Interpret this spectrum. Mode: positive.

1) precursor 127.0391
53.0395 3 C4H5+
55.0186 8 C3H3O+
59.0612 7
71.0498 11 C4H7O+
81.0343 3 C5H5O+
81.0705 2
84.0453 3
99.0445 4 C5H7O2+
110.0239 7
127.0392 100 precursor
The ion is C6H7O3+. Retention 8.6 min.

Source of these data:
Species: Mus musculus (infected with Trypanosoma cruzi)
Acquired on: Q Exactive
Latitude and longitude as deposited: 35.19 N, 97.44 W
Health: acute Chagas disease
Extract: methanol (100%)
Treatment: vehicle
Material: blood plasma
Method: polar C18, positive mode, Q Exactive
Project: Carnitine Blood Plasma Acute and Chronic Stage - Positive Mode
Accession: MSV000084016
